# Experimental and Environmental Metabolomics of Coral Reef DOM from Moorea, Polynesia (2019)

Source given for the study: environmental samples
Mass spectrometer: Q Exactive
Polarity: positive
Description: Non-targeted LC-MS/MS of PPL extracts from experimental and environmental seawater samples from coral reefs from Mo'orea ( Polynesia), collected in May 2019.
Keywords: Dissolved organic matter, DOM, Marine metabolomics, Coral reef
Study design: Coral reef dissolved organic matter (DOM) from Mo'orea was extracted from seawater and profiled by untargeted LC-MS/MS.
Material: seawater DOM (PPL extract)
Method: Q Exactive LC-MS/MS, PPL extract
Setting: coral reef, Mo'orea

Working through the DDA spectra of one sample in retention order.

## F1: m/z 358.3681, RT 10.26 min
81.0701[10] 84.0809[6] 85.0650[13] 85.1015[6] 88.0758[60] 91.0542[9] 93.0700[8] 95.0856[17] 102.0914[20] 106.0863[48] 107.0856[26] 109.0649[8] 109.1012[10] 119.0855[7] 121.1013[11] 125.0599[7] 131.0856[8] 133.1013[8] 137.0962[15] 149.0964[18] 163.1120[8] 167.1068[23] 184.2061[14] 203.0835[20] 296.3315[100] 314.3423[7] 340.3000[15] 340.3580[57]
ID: Not annotated.

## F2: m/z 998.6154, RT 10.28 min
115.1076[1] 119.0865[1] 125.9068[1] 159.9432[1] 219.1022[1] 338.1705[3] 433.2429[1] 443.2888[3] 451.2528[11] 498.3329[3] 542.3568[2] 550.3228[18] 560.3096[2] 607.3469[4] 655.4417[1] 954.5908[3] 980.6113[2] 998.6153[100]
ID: No annotation.

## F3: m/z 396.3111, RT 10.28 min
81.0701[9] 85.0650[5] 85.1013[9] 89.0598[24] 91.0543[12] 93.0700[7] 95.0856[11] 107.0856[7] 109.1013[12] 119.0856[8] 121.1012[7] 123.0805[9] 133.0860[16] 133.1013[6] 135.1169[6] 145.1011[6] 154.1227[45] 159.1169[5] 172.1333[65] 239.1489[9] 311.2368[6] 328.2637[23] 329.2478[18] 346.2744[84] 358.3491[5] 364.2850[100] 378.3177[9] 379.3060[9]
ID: Composition C23H42NO4+; not identified further.
Assigned peaks: 81.0701 C6H9+ | 85.0650 C5H9O+ | 85.1013 C6H13+ | 91.0543 C7H7+ | 93.0700 C7H9+ | 95.0856 C7H11+ | 107.0856 C8H11+ | 109.1013 C8H13+ | 119.0856 C9H11+ | 121.1012 C9H13+ | 123.0805 C8H11O+ | 133.1013 C10H13+ | 135.1169 C10H15+ | 145.1011 C11H13+ | 154.1227 C9H16NO+ | 159.1169 C12H15+ | 172.1333 C9H18NO2+ | 311.2368 C22H31O+ (CH11NO3 lost) | 328.2637 C22H34NO+ (CH8O3 lost) | 329.2478 C22H33O2+ (CH9NO2 lost) | 346.2744 C22H36NO2+ (CH6O2 lost) | 364.2850 C22H38NO3+ (CH4O lost)

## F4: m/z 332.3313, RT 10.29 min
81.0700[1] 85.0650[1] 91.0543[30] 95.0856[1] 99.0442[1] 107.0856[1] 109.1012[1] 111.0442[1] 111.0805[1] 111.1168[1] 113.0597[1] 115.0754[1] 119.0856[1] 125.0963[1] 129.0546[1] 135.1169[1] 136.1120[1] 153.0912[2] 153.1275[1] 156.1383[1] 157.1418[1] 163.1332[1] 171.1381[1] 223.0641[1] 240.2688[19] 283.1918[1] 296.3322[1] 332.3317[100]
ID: Benzyl-dimethyl-tetradecylammonium, CCCCCCCCCCCCCC[N+](C)(C)Cc1ccccc1 or a close isomer (C23H42N, [M]+). Likely class: Benzene and substituted derivatives.
Possible structures for C23H42N [M]+ (probability): Benzyl-dimethyl-tetradecylammonium, CCCCCCCCCCCCCC[N+](C)(C)Cc1ccccc1, p=92% | none of these, p=8%
Assigned peaks: 91.0543 C7H7+ | 95.0856 C7H11+ | 240.2688 C16H34N+ (C7H8 lost) | 332.3317 precursor

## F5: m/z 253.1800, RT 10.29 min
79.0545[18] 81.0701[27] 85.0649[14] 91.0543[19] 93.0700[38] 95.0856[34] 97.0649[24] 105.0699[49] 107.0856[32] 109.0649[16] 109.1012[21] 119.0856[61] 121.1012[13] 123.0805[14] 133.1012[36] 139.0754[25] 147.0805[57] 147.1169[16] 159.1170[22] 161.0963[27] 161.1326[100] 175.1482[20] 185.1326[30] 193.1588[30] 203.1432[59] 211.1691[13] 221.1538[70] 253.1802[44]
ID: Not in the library, but it fragments like Terrecyclic Acid (C=C1C(=O)CC2C3CCC(C(=O)O)C12CC3(C)C) offset by +4.0313 = +H4. That gives C15H24O3 ([M+H]+). Treat the relationship as a lead only.
Assigned peaks: 93.0700 C7H9+ | 95.0856 C7H11+ | 105.0699 C8H9+ | 107.0856 C8H11+ | 109.0649 C7H9O+ | 109.1012 C8H13+ | 119.0856 C9H11+ | 121.1012 C9H13+ | 123.0805 C8H11O+ | 133.1012 C10H13+ | 147.1169 C11H15+ | 159.1170 C12H15+ (C3H10O3 lost) | 161.1326 C12H17+ (C3H8O3 lost) | 175.1482 C13H19+ (C2H6O3 lost) | 185.1326 C14H17+ (CH8O3 lost) | 193.1588 C13H21O+ (C2H4O2 lost) | 203.1432 C14H19O+ (CH6O2 lost) | 211.1691 C13H23O2+ (C2H2O lost) | 221.1538 C14H21O2+ (CH4O lost) | 253.1802 precursor

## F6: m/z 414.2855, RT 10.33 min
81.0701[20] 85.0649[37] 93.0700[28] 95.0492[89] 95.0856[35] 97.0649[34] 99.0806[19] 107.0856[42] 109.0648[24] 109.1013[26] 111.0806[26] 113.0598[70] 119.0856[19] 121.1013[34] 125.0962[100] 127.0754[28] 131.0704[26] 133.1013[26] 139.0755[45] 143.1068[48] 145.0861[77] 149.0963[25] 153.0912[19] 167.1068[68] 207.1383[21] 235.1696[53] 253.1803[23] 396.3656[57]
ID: Ion C22H40NO6+, likely [M+NH4]+ of C22H36O6; structure open.
Assigned peaks: 81.0701 C6H9+ | 85.0649 C5H9O+ | 93.0700 C7H9+ | 95.0492 C6H7O+ | 95.0856 C7H11+ | 97.0649 C6H9O+ | 99.0806 C6H11O+ | 107.0856 C8H11+ | 109.0648 C7H9O+ | 109.1013 C8H13+ | 111.0806 C7H11O+ | 113.0598 C6H9O2+ | 119.0856 C9H11+ | 121.1013 C9H13+ | 125.0962 C8H13O+ | 127.0754 C7H11O2+ | 131.0704 C6H11O3+ | 133.1013 C10H13+ | 139.0755 C8H11O2+ | 143.1068 C8H15O2+ | 145.0861 C7H13O3+ | 149.0963 C10H13O+ | 153.0912 C9H13O2+ | 167.1068 C10H15O2+ | 207.1383 C13H19O2+ | 235.1696 C15H23O2+ | 253.1803 C15H25O3+

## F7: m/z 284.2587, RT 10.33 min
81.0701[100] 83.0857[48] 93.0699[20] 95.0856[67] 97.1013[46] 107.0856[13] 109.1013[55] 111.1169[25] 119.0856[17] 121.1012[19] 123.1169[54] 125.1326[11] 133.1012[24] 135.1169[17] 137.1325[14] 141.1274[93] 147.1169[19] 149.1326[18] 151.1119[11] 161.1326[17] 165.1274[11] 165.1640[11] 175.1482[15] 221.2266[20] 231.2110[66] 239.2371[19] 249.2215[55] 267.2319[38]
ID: Composition C17H34NO2+; not identified further.
Assigned peaks: 81.0701 C6H9+ | 83.0857 C6H11+ | 93.0699 C7H9+ | 95.0856 C7H11+ | 97.1013 C7H13+ | 107.0856 C8H11+ | 109.1013 C8H13+ | 111.1169 C8H15+ | 119.0856 C9H11+ | 121.1012 C9H13+ | 123.1169 C9H15+ | 125.1326 C9H17+ | 133.1012 C10H13+ | 135.1169 C10H15+ | 137.1325 C10H17+ | 141.1274 C9H17O+ | 147.1169 C11H15+ | 149.1326 C11H17+ | 151.1119 C10H15O+ | 165.1640 C12H21+ | 221.2266 C16H29+ (CH5NO2 lost) | 231.2110 C17H27+ (2 H2O + NH3 lost) | 239.2371 C16H31O+ (CH3NO lost) | 249.2215 C17H29O+ (H2O + NH3 lost) | 267.2319 C17H31O2+ (NH3 lost)

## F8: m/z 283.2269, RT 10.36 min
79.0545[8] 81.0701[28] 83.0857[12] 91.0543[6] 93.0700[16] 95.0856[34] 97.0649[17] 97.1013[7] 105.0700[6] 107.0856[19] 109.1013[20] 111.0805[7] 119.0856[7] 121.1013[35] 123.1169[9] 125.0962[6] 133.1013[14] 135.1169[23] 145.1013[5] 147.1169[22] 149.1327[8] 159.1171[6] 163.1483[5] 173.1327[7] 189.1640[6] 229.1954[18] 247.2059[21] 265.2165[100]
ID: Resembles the [M+H]+ spectrum of FA 18:2;O (m/z 297.2424); the precursor differs by -CH2. Ion C17H31O3+, neutral C17H30O3. Suggests one CH2 fewer (demethylated form or lower homolog). The scaffold is a hypothesis.
Assigned peaks: 79.0545 C6H7+ | 81.0701 C6H9+ | 83.0857 C6H11+ | 91.0543 C7H7+ | 93.0700 C7H9+ | 95.0856 C7H11+ | 97.0649 C6H9O+ | 97.1013 C7H13+ | 105.0700 C8H9+ | 107.0856 C8H11+ | 109.1013 C8H13+ | 111.0805 C7H11O+ | 119.0856 C9H11+ | 121.1013 C9H13+ | 123.1169 C9H15+ | 125.0962 C8H13O+ | 133.1013 C10H13+ | 135.1169 C10H15+ | 145.1013 C11H13+ | 147.1169 C11H15+ | 149.1327 C11H17+ | 163.1483 C12H19+ | 229.1954 C17H25+ (3 H2O lost) | 247.2059 C17H27O+ (2 H2O lost) | 265.2165 C17H29O2+ (H2O lost)
